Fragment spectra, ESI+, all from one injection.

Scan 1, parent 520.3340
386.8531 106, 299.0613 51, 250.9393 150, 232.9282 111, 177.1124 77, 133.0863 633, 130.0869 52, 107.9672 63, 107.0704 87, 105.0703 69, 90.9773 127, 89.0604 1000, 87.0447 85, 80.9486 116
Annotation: The ion is C22H50NO12+. Likely class: Organooxygen compounds. Confidence 0.91. It comes off at 0.2 min.
Assigned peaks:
87.0447 = C4H7O2+
89.0604 = C4H9O2+
105.0703 = C8H9+
107.0704 = C4H11O3+
133.0863 = C6H13O3+
177.1124 = C8H17O4+

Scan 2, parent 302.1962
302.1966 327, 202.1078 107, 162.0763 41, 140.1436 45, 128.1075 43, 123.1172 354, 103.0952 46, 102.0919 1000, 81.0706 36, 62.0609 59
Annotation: The ion is C15H28NO5+. Confidence 1.00. It comes off at 1.1 min.
Assigned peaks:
62.0609 = C2H8NO+
102.0919 = C5H12NO+
128.1075 = C7H14NO+
140.1436 = C9H18N+
162.0763 = C6H12NO4+
202.1078 = C9H16NO4+
302.1966 = C15H28NO5+ precursor

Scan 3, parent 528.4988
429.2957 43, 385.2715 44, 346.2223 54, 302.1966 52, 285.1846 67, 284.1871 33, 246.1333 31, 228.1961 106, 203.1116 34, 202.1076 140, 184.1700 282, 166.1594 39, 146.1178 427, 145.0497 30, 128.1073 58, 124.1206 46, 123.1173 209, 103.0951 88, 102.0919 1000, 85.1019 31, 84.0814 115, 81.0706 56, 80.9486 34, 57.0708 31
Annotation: Best ion formula, uncertain: C32H66NO4+. Another ion of the same compound would help confirm this. Confidence 0.89. It comes off at 1.1 min.
Assigned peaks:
81.0706 = C6H9+
184.1700 = C11H22NO+
228.1961 = C13H26NO2+

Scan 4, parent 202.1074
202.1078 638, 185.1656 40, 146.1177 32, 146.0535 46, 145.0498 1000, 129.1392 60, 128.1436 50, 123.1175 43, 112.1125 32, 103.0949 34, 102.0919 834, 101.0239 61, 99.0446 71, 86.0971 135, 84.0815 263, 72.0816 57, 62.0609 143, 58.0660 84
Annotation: The ion is C9H16NO4+. Confidence 0.97. It comes off at 1.1 min.
Assigned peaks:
58.0660 = C3H8N+
62.0609 = C2H8NO+
72.0816 = C4H10N+
84.0815 = C5H10N+
86.0971 = C5H12N+
99.0446 = C5H7O2+
101.0239 = C4H5O3+
102.0919 = C5H12NO+
145.0498 = C6H9O4+
202.1078 = C9H16NO4+ precursor

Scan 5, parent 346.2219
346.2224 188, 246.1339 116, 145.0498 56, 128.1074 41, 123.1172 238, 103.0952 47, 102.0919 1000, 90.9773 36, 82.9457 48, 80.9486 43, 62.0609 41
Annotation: Ion C17H32NO6+, likely [M+H]+ of C17H31NO6; structure open. Confidence 0.98. It comes off at 1.1 min.
Assigned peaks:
62.0609 = C2H8NO+
102.0919 = C5H12NO+
128.1074 = C7H14NO+
145.0498 = C6H9O4+
246.1339 = C11H20NO5+
346.2224 = C17H32NO6+ precursor
Ranked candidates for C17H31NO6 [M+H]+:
CC1(C)CC(OC(=O)CCC(=O)OCCO)CC(C)(C)N1CCO (in silico): 16%
CC1(C)CC(OCCOC(=O)CCC(=O)O)CC(C)(C)N1CCO (in silico): 5%
none of these: 79%

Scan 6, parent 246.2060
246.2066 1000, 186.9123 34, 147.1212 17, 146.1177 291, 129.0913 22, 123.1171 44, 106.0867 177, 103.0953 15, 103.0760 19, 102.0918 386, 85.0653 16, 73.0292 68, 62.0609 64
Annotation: Ion C13H28NO3+, likely [M+H]+ of C13H27NO3; structure open. Confidence 0.97. It comes off at 1.2 min.
Assigned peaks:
62.0609 = C2H8NO+
73.0292 = C3H5O2+
85.0653 = C5H9O+
102.0918 = C5H12NO+
103.0760 = C5H11O2+
106.0867 = C4H12NO2+
129.0913 = C7H13O2+
146.1177 = C7H16NO2+
246.2066 = C13H28NO3+ precursor
Ranked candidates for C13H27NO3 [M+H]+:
CC1(C)CC(O)CC(C)(C)N1CCOCCO (in silico): 18%
CC1(C)CC(OCCO)CC(C)(C)N1CCO: 5%
CC(C)(O)CON1C(C)(C)CC(O)CC1(C)C: 3%
none of these: 74%

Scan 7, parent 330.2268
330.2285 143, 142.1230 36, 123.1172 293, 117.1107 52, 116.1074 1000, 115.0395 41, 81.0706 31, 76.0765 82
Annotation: Ion C17H32NO5+, likely [M+H]+ of C17H31NO5; structure open. Likely class: Fatty Acyls. Confidence 0.96. It comes off at 1.2 min.
Assigned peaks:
76.0765 = C3H10NO+
115.0395 = C5H7O3+
116.1074 = C6H14NO+
330.2285 = C17H32NO5+ precursor
Ranked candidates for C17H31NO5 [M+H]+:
COCCN1C(C)(C)CC(OC(=O)CCCC(=O)O)CC1(C)C (in silico): 9%
COCCN1C(C)(C)CC(OC(=O)CCC(=O)OC)CC1(C)C (in silico): 6%
none of these: 85%

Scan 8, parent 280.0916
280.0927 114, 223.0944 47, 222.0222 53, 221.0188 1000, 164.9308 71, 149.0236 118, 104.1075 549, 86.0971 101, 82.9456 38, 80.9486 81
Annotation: [M+Na]+ of C8H20NO6P: Glycero-3-phosphocholine, C[N+](C)(C)CCOP(=O)([O-])OCC(O)CO, or an isomer much like it. Likely class: Glycerophospholipids. Confidence 0.95. It comes off at 1.2 min.
Assigned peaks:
86.0971 = C5H12N+
104.1075 = C5H14NO+
221.0188 = C5H11NaO6P+
280.0927 = C8H20NNaO6P+ precursor
Ranked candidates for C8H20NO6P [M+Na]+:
Glycero-3-phosphocholine, C[N+](C)(C)CCOP(=O)([O-])OCC(O)CO: 44%
beta-glycerylphosphocholine, C[N+](C)(C)CCOP(=O)([O-])OC(CO)CO: 4%
none of these: 52%

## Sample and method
Organism or sample type: Mus musculus
Mass spectrometer: Q Exactive Plus
Strain: Neuro-2a
Material: cells
Treatment: imidacloprid
Dataset: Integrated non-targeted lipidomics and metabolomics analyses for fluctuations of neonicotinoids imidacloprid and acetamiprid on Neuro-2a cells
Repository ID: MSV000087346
